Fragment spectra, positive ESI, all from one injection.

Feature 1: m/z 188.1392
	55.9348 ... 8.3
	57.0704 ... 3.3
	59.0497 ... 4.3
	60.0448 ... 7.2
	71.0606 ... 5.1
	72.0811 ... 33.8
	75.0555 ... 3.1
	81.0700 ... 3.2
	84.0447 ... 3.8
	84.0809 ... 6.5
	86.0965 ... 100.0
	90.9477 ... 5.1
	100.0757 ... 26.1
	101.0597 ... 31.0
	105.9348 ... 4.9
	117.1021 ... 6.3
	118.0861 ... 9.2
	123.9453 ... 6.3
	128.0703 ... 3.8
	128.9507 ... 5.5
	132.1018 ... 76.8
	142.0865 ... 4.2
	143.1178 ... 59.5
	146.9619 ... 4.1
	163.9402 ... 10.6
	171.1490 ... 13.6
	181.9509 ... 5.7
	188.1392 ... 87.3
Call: C8H18N3O2+; most likely C8H17N3O2 as [M+H]+. No structure assigned. Class: Carboxylic acids and derivatives. Observed at 0.6 min.
Chance of each structure for C8H17N3O2 [M+H]+: CN=C(N)NC(CC(C)C)C(=O)O (in silico) 8%; CC(C)CC(C(=O)O)N(C)C(=N)N (in silico) 3%; not listed 89%
Assigned peaks: 59.0497 = C3H7O+; 60.0448 = C2H6NO+; 71.0606 = C3H7N2+; 72.0811 = C4H10N+; 84.0809 = C5H10N+; 86.0965 = C5H12N+; 100.0757 = C5H10NO+ (C3H8N2O lost); 101.0597 = C5H9O2+ (C3H9N3 lost); 117.1021 = C5H13N2O+ (C3H5NO lost); 118.0861 = C5H12NO2+ (C3H6N2 lost); 132.1018 = C6H14NO2+ (C2H4N2 lost); 142.0865 = C7H12NO2+ (CH6N2 lost); 143.1178 = C7H15N2O+ (CH3NO lost); 188.1392 = C8H18N3O2+ precursor

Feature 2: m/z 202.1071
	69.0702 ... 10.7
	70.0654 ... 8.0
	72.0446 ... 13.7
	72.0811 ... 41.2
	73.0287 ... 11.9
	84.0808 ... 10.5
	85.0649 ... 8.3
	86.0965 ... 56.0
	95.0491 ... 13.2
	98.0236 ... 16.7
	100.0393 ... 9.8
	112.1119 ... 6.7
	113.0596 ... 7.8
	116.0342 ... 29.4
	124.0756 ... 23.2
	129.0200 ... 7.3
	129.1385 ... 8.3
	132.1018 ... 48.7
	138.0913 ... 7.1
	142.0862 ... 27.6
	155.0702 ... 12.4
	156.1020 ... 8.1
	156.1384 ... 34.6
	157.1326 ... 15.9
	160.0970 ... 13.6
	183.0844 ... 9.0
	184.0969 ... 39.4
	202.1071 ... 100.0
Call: Ion formula C9H16NO4+; adduct and structure open. Observed at 0.6 min.
Assigned peaks: 69.0702 = C5H9+; 70.0654 = C4H8N+; 72.0446 = C3H6NO+; 72.0811 = C4H10N+; 73.0287 = C3H5O2+; 84.0808 = C5H10N+; 85.0649 = C5H9O+; 86.0965 = C5H12N+; 95.0491 = C6H7O+; 98.0236 = C4H4NO2+; 100.0393 = C4H6NO2+; 112.1119 = C7H14N+ (C2H2O4 lost); 113.0596 = C6H9O2+ (C3H7NO2 lost); 116.0342 = C4H6NO3+ (C5H10O lost); 124.0756 = C7H10NO+ (C2H6O3 lost); 132.1018 = C6H14NO2+ (C3H2O2 lost); 138.0913 = C8H12NO+ (CH2O2 + H2O lost); 142.0862 = C7H12NO2+ (C2H4O2 lost); 155.0702 = C8H11O3+ (CH5NO lost); 156.1020 = C8H14NO2+ (CH2O2 lost); 160.0970 = C7H14NO3+ (C2H2O lost); 184.0969 = C9H14NO3+ (H2O lost); 202.1071 = C9H16NO4+ precursor

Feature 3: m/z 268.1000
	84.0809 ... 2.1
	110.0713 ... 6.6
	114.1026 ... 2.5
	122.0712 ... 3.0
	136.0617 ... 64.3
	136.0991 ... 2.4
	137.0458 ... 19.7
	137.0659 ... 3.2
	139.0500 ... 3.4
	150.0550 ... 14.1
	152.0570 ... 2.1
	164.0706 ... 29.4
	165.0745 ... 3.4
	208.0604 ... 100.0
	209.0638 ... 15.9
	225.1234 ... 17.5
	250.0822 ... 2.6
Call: No annotation. Observed at 0.4 min.

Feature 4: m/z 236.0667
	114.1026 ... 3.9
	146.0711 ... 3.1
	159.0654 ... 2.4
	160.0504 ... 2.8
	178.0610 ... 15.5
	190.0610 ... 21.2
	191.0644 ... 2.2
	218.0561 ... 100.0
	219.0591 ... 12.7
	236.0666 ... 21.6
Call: C10H10N3O4+; most likely C10H9N3O4 as [M+H]+. No structure assigned. Observed at 0.6 min.
Assigned peaks: 178.0610 = C8H8N3O2+ (C2H2O2 lost); 190.0610 = C9H8N3O2+ (CH2O2 lost); 218.0561 = C10H8N3O3+ (H2O lost); 236.0666 = C10H10N3O4+ precursor

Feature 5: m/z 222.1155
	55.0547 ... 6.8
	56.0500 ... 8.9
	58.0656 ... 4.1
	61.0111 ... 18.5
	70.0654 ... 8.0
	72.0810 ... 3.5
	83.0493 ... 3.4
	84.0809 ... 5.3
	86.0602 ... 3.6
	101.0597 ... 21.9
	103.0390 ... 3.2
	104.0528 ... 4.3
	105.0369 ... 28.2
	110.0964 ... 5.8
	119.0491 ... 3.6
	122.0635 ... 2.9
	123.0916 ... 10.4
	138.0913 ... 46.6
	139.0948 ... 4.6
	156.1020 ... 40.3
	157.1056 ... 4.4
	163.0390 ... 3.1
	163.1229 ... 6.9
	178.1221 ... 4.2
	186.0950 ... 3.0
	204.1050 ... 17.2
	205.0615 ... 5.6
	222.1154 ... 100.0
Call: C9H20NO3S+; most likely C9H19NO3S as [M+H]+. No structure assigned. Observed at 0.5 min.
Assigned peaks: 55.0547 = C4H7+; 56.0500 = C3H6N+; 58.0656 = C3H8N+; 61.0111 = C2H5S+; 70.0654 = C4H8N+; 72.0810 = C4H10N+; 83.0493 = C5H7O+; 84.0809 = C5H10N+; 86.0602 = C4H8NO+; 101.0597 = C5H9O2+; 103.0390 = C4H7O3+; 104.0528 = C4H10NS+; 105.0369 = C4H9OS+; 110.0964 = C7H12N+; 119.0491 = C8H7O+; 122.0635 = C4H12NOS+; 138.0913 = C8H12NO+ (CH8O2S lost); 156.1020 = C8H14NO2+ (CH6OS lost); 186.0950 = C9H16NOS+ (2 H2O lost); 204.1050 = C9H18NO2S+ (H2O lost); 222.1154 = C9H20NO3S+ precursor

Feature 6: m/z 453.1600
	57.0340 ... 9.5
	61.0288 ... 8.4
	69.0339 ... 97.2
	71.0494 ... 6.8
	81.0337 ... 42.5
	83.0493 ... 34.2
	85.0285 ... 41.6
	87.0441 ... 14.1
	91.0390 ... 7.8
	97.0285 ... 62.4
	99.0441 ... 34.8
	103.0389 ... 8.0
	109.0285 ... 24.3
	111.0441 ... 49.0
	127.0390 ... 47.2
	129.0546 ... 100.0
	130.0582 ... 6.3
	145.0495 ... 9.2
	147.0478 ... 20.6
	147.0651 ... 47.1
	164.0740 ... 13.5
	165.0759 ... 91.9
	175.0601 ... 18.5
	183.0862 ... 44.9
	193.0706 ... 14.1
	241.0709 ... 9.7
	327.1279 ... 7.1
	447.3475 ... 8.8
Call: Ion formula C18H29O13+; adduct and structure open. Observed at 0.4 min.
Assigned peaks: 57.0340 = C3H5O+; 61.0288 = C2H5O2+; 69.0339 = C4H5O+; 71.0494 = C4H7O+; 81.0337 = C5H5O+; 83.0493 = C5H7O+; 85.0285 = C4H5O2+; 87.0441 = C4H7O2+; 91.0390 = C3H7O3+; 97.0285 = C5H5O2+; 99.0441 = C5H7O2+; 103.0389 = C4H7O3+; 109.0285 = C6H5O2+; 111.0441 = C6H7O2+; 127.0390 = C6H7O3+; 129.0546 = C6H9O3+; 145.0495 = C6H9O4+; 147.0651 = C6H11O4+; 165.0759 = C6H13O5+; 175.0601 = C7H11O5+; 183.0862 = C6H15O6+; 193.0706 = C7H13O6+; 241.0709 = C11H13O6+; 327.1279 = C12H23O10+

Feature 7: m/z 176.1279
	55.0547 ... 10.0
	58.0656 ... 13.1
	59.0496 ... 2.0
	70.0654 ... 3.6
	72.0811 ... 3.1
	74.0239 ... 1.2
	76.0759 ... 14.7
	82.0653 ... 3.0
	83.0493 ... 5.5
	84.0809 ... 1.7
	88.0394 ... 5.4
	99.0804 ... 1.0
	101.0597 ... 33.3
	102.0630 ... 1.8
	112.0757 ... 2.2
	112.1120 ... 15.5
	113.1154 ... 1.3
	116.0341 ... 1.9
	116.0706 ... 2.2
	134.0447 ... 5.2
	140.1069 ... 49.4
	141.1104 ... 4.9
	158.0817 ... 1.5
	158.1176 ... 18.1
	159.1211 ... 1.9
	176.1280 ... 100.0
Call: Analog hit: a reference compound | CC(CO)NCCCC(=O)O | [M+H]+ | delta +14.0157 | +CH2. Likely C8H17NO3, observed as [M+H]+. The scaffold is a hypothesis. Observed at 0.4 min.
Assigned peaks: 58.0656 = C3H8N+; 72.0811 = C4H10N+; 76.0759 = C3H10NO+; 83.0493 = C5H7O+ (C3H11NO2 lost); 101.0597 = C5H9O2+ (C3H9NO lost); 112.1120 = C7H14N+ (CH2O2 + H2O lost); 140.1069 = C8H14NO+ (2 H2O lost); 158.1176 = C8H16NO2+ (H2O lost); 176.1280 = C8H18NO3+ precursor

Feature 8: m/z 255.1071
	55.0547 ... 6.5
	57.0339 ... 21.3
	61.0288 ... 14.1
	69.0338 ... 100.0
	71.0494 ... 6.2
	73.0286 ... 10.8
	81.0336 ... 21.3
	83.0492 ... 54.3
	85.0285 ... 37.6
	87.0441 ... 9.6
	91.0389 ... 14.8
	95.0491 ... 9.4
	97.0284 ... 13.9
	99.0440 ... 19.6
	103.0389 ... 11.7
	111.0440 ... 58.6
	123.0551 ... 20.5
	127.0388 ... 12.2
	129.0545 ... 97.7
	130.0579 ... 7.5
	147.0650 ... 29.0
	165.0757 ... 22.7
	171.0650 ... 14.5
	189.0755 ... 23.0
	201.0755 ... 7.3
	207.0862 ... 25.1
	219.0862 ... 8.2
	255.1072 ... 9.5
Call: C9H19O8+; most likely C9H18O8 as [M+H]+. No structure assigned. Observed at 0.3 min.
Chance of each structure for C9H18O8 [M+H]+: O=C(CCO)OCC(O)C(O)C(O)C(O)CO (in silico) 10%; CC(O)C(=O)OCC(O)C(O)C(O)C(O)CO 7%; CC(OCC(O)C(O)C(O)C(O)CO)C(=O)O 4%; OCC(O)C(O)C1OC(CO)C(O)C(O)C1O 3%; not listed 76%
Assigned peaks: 55.0547 = C4H7+; 57.0339 = C3H5O+; 61.0288 = C2H5O2+; 69.0338 = C4H5O+; 71.0494 = C4H7O+; 73.0286 = C3H5O2+; 81.0336 = C5H5O+; 83.0492 = C5H7O+; 85.0285 = C4H5O2+; 87.0441 = C4H7O2+; 91.0389 = C3H7O3+; 95.0491 = C6H7O+; 97.0284 = C5H5O2+; 99.0440 = C5H7O2+; 103.0389 = C4H7O3+; 111.0440 = C6H7O2+; 127.0388 = C6H7O3+; 129.0545 = C6H9O3+; 147.0650 = C6H11O4+; 165.0757 = C6H13O5+ (C3H6O3 lost); 171.0650 = C8H11O4+ (CH8O4 lost); 189.0755 = C8H13O5+ (CH6O3 lost); 201.0755 = C9H13O5+ (3 H2O lost); 207.0862 = C8H15O6+ (CH4O2 lost); 219.0862 = C9H15O6+ (2 H2O lost); 255.1072 = C9H19O8+ precursor

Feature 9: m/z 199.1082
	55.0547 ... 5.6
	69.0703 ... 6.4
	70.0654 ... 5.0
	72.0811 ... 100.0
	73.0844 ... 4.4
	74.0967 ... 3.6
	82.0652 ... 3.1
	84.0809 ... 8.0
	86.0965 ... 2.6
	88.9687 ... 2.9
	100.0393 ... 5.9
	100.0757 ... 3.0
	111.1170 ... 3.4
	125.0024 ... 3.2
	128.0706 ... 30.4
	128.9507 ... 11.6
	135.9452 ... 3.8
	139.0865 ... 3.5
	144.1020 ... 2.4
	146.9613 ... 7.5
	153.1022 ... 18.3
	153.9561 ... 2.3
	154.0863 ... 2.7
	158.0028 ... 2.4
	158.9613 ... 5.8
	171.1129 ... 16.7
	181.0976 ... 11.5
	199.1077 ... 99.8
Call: Ion formula C9H15N2O3+; adduct and structure open. Class: Carboxylic acids and derivatives. Observed at 0.5 min.
Assigned peaks: 55.0547 = C4H7+; 69.0703 = C5H9+; 70.0654 = C4H8N+; 72.0811 = C4H10N+; 84.0809 = C5H10N+; 100.0393 = C4H6NO2+ (C5H9NO lost); 128.0706 = C6H10NO2+ (C3H5NO lost); 153.1022 = C8H13N2O+ (CH2O2 lost); 171.1129 = C8H15N2O2+ (CO lost); 181.0976 = C9H13N2O2+ (H2O lost); 199.1077 = C9H15N2O3+ precursor

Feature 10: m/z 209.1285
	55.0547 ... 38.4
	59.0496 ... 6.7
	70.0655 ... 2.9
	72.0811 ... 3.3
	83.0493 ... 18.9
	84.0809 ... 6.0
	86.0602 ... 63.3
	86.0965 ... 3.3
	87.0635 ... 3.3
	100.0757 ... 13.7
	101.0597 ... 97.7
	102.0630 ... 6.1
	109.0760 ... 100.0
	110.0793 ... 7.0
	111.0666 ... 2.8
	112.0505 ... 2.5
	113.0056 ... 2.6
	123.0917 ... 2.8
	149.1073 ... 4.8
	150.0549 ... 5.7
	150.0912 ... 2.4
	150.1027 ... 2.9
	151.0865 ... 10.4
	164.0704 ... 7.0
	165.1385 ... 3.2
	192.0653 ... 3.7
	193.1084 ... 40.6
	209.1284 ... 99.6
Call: Ion formula C11H17N2O2+; adduct and structure open. Observed at 0.4 min.
Assigned peaks: 55.0547 = C4H7+; 59.0496 = C3H7O+; 83.0493 = C5H7O+; 84.0809 = C5H10N+; 86.0602 = C4H8NO+; 100.0757 = C5H10NO+; 101.0597 = C5H9O2+; 109.0760 = C6H9N2+; 149.1073 = C9H13N2+ (C2H4O2 lost); 150.0549 = C8H8NO2+ (C3H9N lost); 151.0865 = C8H11N2O+ (C3H6O lost); 164.0704 = C9H10NO2+ (C2H7N lost); 193.1084 = C11H15NO2+•; 209.1284 = C11H17N2O2+ precursor

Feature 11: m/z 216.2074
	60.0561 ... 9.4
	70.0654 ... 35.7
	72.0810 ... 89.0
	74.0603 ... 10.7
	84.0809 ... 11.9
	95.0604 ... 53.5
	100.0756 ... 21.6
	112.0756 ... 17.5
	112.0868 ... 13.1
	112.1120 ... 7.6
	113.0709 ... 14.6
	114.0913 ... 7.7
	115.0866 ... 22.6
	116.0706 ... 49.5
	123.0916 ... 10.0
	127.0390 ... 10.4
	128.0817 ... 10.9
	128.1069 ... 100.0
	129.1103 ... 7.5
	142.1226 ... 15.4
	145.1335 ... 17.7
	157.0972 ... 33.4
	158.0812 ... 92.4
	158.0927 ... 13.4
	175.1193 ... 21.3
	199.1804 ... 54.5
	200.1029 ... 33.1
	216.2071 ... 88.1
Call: C11H26N3O+; most likely C11H25N3O as [M+H]+. No structure assigned. Class: Carboximidic acids and derivatives. Observed at 0.3 min.
Assigned peaks: 70.0654 = C4H8N+; 72.0810 = C4H10N+; 74.0603 = C3H8NO+; 84.0809 = C5H10N+; 95.0604 = C5H7N2+; 100.0756 = C5H10NO+; 112.0756 = C6H10NO+; 112.0868 = C5H10N3+; 112.1120 = C7H14N+; 113.0709 = C5H9N2O+; 114.0913 = C6H12NO+; 115.0866 = C5H11N2O+; 128.1069 = C7H14NO+ (C4H12N2 lost); 142.1226 = C8H16NO+ (C3H10N2 lost); 145.1335 = C7H17N2O+ (C4H9N lost); 199.1804 = C11H23N2O+ (NH3 lost); 216.2071 = C11H26N3O+ precursor

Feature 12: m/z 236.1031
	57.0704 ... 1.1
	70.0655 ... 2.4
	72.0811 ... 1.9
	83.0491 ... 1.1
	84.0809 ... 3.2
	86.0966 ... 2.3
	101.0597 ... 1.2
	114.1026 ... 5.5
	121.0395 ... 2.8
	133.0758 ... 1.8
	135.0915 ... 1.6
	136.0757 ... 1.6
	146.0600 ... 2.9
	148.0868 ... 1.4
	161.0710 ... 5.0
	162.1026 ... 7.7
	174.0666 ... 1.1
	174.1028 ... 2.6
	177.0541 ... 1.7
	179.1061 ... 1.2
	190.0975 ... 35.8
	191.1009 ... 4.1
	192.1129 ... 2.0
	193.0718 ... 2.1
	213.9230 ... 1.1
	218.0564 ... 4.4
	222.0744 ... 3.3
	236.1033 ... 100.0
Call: C11H14N3O3+; most likely C11H13N3O3 as [M+H]+. No structure assigned. Observed at 0.5 min.
Assigned peaks: 70.0655 = C4H8N+; 72.0811 = C4H10N+; 84.0809 = C5H10N+; 121.0395 = C6H5N2O+; 133.0758 = C8H9N2+; 135.0915 = C8H11N2+; 136.0757 = C8H10NO+; 146.0600 = C9H8NO+ (C2H6N2O2 lost); 161.0710 = C9H9N2O+ (C2H5NO2 lost); 162.1026 = C9H12N3+ (C2H2O3 lost); 174.1028 = C10H12N3+ (CH2O3 lost); 177.0541 = C10H9O3+ (CH5N3 lost); 190.0975 = C10H12N3O+ (CH2O2 lost); 192.1129 = C10H14N3O+ (CO2 lost); 236.1033 = C11H14N3O3+ precursor

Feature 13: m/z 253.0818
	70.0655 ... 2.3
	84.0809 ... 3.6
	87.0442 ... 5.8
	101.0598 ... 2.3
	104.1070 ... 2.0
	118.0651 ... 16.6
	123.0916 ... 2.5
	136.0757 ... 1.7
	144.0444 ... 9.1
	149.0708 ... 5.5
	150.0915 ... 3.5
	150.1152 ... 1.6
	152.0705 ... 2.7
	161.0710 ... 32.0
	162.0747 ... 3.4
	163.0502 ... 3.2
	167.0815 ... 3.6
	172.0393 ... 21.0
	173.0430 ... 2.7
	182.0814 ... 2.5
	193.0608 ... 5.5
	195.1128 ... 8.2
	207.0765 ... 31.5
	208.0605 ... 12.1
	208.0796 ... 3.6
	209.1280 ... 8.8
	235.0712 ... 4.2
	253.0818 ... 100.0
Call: C11H13N2O5+; most likely C11H12N2O5 as [M+H]+. No structure assigned. Observed at 0.4 min.
Assigned peaks: 70.0655 = C4H8N+; 84.0809 = C5H10N+; 87.0442 = C4H7O2+; 101.0598 = C5H9O2+; 118.0651 = C8H8N+; 123.0916 = C7H11N2+; 136.0757 = C8H10NO+; 144.0444 = C9H6NO+; 149.0708 = C8H9N2O+; 150.0915 = C9H12NO+; 152.0705 = C8H10NO2+; 161.0710 = C9H9N2O+ (C2H4O4 lost); 163.0502 = C8H7N2O2+ (C3H6O3 lost); 167.0815 = C8H11N2O2+ (C3H2O3 lost); 172.0393 = C10H6NO2+ (CH7NO3 lost); 182.0814 = C9H12NO3+ (C2HNO2 lost); 193.0608 = C9H9N2O3+ (C2H4O2 lost); 207.0765 = C10H11N2O3+ (CH2O2 lost); 208.0605 = C10H10NO4+ (CH3NO lost); 235.0712 = C11H11N2O4+ (H2O lost); 253.0818 = C11H13N2O5+ precursor

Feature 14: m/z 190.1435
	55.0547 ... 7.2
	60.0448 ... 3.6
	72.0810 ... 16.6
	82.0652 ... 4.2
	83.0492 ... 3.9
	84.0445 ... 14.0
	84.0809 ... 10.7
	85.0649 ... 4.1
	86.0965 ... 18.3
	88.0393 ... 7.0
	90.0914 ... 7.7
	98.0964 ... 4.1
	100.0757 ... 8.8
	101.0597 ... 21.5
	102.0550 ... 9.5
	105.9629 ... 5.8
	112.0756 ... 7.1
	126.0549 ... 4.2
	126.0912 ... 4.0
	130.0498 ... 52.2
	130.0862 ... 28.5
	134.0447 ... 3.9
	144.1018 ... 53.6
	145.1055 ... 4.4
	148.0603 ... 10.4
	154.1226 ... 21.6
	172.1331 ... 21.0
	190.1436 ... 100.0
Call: C9H20NO3+; most likely C9H19NO3 as [M+H]+. No structure assigned. Observed at 0.4 min.
Assigned peaks: 55.0547 = C4H7+; 60.0448 = C2H6NO+; 72.0810 = C4H10N+; 82.0652 = C5H8N+; 83.0492 = C5H7O+; 84.0445 = C4H6NO+; 84.0809 = C5H10N+; 85.0649 = C5H9O+; 86.0965 = C5H12N+; 88.0393 = C3H6NO2+; 90.0914 = C4H12NO+; 98.0964 = C6H12N+ (C3H8O3 lost); 100.0757 = C5H10NO+ (C4H10O2 lost); 101.0597 = C5H9O2+ (C4H11NO lost); 102.0550 = C4H8NO2+ (C5H12O lost); 112.0756 = C6H10NO+ (C3H10O2 lost); 126.0912 = C7H12NO+ (C2H8O2 lost); 130.0862 = C6H12NO2+ (C3H8O lost); 144.1018 = C7H14NO2+ (C2H6O lost); 154.1226 = C9H16NO+ (2 H2O lost); 172.1331 = C9H18NO2+ (H2O lost); 190.1436 = C9H20NO3+ precursor

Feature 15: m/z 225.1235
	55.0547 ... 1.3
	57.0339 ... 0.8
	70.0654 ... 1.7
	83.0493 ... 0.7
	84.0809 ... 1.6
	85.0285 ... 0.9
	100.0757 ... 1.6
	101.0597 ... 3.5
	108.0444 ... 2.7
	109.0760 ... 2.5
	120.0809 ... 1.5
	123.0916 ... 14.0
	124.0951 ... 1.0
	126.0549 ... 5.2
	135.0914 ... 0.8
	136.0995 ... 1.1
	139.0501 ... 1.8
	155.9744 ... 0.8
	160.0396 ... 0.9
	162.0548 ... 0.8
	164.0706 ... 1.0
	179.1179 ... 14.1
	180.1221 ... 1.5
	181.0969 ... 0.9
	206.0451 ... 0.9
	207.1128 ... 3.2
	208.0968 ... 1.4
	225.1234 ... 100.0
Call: Ion formula C11H17N2O3+; adduct and structure open. Observed at 0.5 min.
Assigned peaks: 55.0547 = C4H7+; 57.0339 = C3H5O+; 70.0654 = C4H8N+; 83.0493 = C5H7O+; 84.0809 = C5H10N+; 85.0285 = C4H5O2+; 100.0757 = C5H10NO+; 101.0597 = C5H9O2+; 108.0444 = C6H6NO+; 109.0760 = C6H9N2+; 120.0809 = C8H10N+; 123.0916 = C7H11N2+; 126.0549 = C6H8NO2+ (C5H9NO lost); 135.0914 = C8H11N2+ (C3H6O3 lost); 139.0501 = C6H7N2O2+ (C5H10O lost); 162.0548 = C9H8NO2+ (C2H9NO lost); 164.0706 = C9H10NO2+ (C2H7NO lost); 179.1179 = C10H15N2O+ (CH2O2 lost); 181.0969 = C9H13N2O2+ (C2H4O lost); 207.1128 = C11H15N2O2+ (H2O lost); 208.0968 = C11H14NO3+ (NH3 lost); 225.1234 = C11H17N2O3+ precursor

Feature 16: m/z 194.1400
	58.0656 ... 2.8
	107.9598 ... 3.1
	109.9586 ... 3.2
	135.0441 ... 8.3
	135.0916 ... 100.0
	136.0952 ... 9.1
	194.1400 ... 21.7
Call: C9H16N5+; most likely C9H15N5 as [M+H]+. No structure assigned. Observed at 0.6 min.
Assigned peaks: 135.0916 = C8H11N2+ (CH5N3 lost); 194.1400 = C9H16N5+ precursor

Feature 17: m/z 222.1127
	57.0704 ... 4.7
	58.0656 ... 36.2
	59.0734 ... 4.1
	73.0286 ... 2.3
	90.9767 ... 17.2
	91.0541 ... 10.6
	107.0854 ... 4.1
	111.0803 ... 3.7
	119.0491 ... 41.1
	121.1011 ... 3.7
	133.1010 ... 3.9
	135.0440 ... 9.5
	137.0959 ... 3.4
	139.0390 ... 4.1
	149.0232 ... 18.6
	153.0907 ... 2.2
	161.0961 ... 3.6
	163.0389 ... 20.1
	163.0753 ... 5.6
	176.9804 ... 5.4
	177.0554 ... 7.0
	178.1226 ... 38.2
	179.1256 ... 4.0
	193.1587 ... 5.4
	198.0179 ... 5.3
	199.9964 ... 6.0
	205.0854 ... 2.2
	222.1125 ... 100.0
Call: Ion formula C12H16NO3+; adduct and structure open. Observed at 0.1 min.
Chance of each structure for C12H16NO3 [M]+: C[N+](C)(C)CC(=O)c1ccc(C(=O)O)cc1 (in silico) 9%; C[N+](C)(C)C(C(=O)O)C(=O)c1ccccc1 (in silico) 7%; not listed 84%
Assigned peaks: 57.0704 = C4H9+; 58.0656 = C3H8N+; 73.0286 = C3H5O2+; 91.0541 = C7H7+; 107.0854 = C8H11+; 111.0803 = C7H11O+; 119.0491 = C8H7O+; 121.1011 = C9H13+; 133.1010 = C10H13+ (C2H3NO3 lost); 135.0440 = C8H7O2+ (C4H9NO lost); 137.0959 = C9H13O+ (C3H3NO2 lost); 139.0390 = C7H7O3+ (C5H9N lost); 149.0232 = C8H5O3+ (C4H11N lost); 153.0907 = C9H13O2+ (C3H3NO lost); 161.0961 = C11H13O+ (CH3NO2 lost); 163.0389 = C9H7O3+ (C3H9N lost); 163.0753 = C10H11O2+ (C2H5NO lost); 177.0554 = C10H9O3+ (C2H7N lost); 178.1226 = C11H16NO+ (CO2 lost); 205.0854 = C12H13O3+ (NH3 lost); 222.1125 = C12H16NO3+ precursor

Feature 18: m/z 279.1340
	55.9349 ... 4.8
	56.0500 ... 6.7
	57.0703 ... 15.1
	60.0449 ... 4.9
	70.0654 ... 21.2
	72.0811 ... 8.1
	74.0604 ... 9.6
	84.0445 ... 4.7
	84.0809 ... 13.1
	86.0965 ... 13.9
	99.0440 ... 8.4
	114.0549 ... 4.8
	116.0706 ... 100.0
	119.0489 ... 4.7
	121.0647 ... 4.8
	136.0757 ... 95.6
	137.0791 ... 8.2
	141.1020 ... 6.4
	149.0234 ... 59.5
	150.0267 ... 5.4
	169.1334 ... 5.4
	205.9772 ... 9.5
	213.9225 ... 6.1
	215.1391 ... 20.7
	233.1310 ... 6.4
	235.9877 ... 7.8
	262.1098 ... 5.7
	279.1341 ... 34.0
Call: Formula C14H18N2O4, ion [M+H]+. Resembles tyrosyl-proline (NC(Cc1ccc(O)cc1)C(=O)N1CCCC1C(=O)O) but not peak for peak; possibly an isomer. Belongs to Carboxylic acids and derivatives. Observed at 0.7 min.
Assigned peaks: 70.0654 = C4H8N+; 72.0811 = C4H10N+; 84.0445 = C4H6NO+; 84.0809 = C5H10N+; 86.0965 = C5H12N+; 114.0549 = C5H8NO2+; 116.0706 = C5H10NO2+; 119.0489 = C8H7O+; 121.0647 = C8H9O+; 136.0757 = C8H10NO+; 149.0234 = C8H5O3+; 279.1341 = C14H19N2O4+ precursor

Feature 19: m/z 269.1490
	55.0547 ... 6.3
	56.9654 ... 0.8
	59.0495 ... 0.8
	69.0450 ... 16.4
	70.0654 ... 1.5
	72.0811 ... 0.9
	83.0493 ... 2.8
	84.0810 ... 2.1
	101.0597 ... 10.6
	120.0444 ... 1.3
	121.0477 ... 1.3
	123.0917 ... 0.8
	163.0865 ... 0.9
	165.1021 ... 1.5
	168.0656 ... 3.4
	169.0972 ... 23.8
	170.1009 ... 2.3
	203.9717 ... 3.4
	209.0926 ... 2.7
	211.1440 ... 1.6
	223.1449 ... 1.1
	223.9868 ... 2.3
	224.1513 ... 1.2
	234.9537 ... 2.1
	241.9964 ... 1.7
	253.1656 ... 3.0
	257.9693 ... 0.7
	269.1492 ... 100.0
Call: Ion formula C13H21N2O4+; adduct and structure open. This ion alone may not settle the call. Observed at 0.6 min.
Assigned peaks: 55.0547 = C4H7+; 69.0450 = C3H5N2+; 70.0654 = C4H8N+; 83.0493 = C5H7O+; 84.0810 = C5H10N+; 101.0597 = C5H9O2+; 120.0444 = C7H6NO+; 165.1021 = C9H13N2O+; 168.0656 = C8H10NO3+; 169.0972 = C8H13N2O2+; 209.0926 = C10H13N2O3+ (C3H8O lost); 211.1440 = C11H19N2O2+ (C2H2O2 lost); 223.1449 = C12H19N2O2+ (CH2O2 lost); 269.1492 = C13H21N2O4+ precursor

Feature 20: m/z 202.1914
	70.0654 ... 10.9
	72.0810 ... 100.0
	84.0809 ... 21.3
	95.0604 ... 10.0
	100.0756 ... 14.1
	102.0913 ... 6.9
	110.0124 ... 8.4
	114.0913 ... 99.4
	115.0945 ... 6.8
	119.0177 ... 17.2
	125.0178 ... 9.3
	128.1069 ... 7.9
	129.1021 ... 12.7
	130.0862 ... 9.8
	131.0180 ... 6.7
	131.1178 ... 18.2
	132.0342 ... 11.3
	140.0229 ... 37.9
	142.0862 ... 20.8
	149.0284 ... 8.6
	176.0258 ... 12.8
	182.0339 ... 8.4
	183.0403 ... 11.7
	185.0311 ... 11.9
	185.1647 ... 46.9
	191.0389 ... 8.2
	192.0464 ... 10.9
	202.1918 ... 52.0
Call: C10H24N3O+; most likely C10H23N3O as [M+H]+. No structure assigned. Observed at 0.3 min.
Chance of each structure for C10H23N3O [M+H]+: N-[4-(4-aminobutylamino)butyl]acetamide, CC(=O)NCCCCNCCCCN 19%; N-[3-(4-aminobutylamino)propyl]propanamide, CCC(=O)NCCCNCCCCN (in silico) 9%; not listed 72%
Assigned peaks: 70.0654 = C4H8N+; 72.0810 = C4H10N+; 84.0809 = C5H10N+; 95.0604 = C5H7N2+; 100.0756 = C5H10NO+; 102.0913 = C5H12NO+; 114.0913 = C6H12NO+ (C4H12N2 lost); 128.1069 = C7H14NO+ (C3H10N2 lost); 129.1021 = C6H13N2O+ (C4H11N lost); 131.1178 = C6H15N2O+ (C4H9N lost); 185.1647 = C10H21N2O+ (NH3 lost); 202.1918 = C10H24N3O+ precursor

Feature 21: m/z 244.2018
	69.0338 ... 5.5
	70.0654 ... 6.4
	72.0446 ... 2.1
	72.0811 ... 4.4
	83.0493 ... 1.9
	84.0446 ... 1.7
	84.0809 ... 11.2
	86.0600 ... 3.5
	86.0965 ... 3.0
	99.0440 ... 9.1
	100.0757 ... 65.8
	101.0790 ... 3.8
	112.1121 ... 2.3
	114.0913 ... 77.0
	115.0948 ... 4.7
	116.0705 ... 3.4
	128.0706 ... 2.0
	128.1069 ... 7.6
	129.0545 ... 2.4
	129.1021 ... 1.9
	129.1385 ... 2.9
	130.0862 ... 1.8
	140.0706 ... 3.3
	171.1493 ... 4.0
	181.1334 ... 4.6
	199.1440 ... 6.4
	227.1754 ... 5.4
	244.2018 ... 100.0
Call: Ion formula C12H26N3O2+; adduct and structure open. Class: Carboxylic acids and derivatives. Observed at 0.4 min.
Assigned peaks: 69.0338 = C4H5O+; 70.0654 = C4H8N+; 72.0811 = C4H10N+; 84.0809 = C5H10N+; 86.0600 = C4H8NO+; 99.0440 = C5H7O2+; 100.0757 = C5H10NO+; 114.0913 = C6H12NO+; 116.0705 = C5H10NO2+; 128.1069 = C7H14NO+; 171.1493 = C9H19N2O+ (C3H7NO lost); 181.1334 = C10H17N2O+ (C2H9NO lost); 199.1440 = C10H19N2O2+ (C2H7N lost); 227.1754 = C12H23N2O2+ (NH3 lost); 244.2018 = C12H26N3O2+ precursor

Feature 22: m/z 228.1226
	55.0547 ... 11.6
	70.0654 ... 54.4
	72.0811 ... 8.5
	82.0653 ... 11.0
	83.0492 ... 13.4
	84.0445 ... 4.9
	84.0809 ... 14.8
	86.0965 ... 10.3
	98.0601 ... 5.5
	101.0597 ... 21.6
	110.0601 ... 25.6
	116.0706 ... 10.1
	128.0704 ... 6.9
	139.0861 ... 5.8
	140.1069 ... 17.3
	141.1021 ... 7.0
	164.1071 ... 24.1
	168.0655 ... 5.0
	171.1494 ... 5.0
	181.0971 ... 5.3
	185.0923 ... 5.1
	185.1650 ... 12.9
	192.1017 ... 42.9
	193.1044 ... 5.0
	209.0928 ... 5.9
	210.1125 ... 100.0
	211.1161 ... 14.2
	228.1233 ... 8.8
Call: C11H18NO4+; most likely C11H17NO4 as [M+H]+. No structure assigned. Observed at 0.6 min.
Assigned peaks: 55.0547 = C4H7+; 70.0654 = C4H8N+; 72.0811 = C4H10N+; 82.0653 = C5H8N+; 83.0492 = C5H7O+; 84.0445 = C4H6NO+; 84.0809 = C5H10N+; 86.0965 = C5H12N+; 98.0601 = C5H8NO+; 101.0597 = C5H9O2+; 110.0601 = C6H8NO+; 116.0706 = C5H10NO2+; 128.0704 = C6H10NO2+; 140.1069 = C8H14NO+ (C3H4O3 lost); 164.1071 = C10H14NO+ (CH2O2 + H2O lost); 168.0655 = C8H10NO3+ (C3H8O lost); 192.1017 = C11H14NO2+ (2 H2O lost); 210.1125 = C11H16NO3+ (H2O lost); 228.1233 = C11H18NO4+ precursor

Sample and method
Species: Rattus norvegicus
MS platform: Q Exactive
Material: feces
Data set: ONR RatStudy
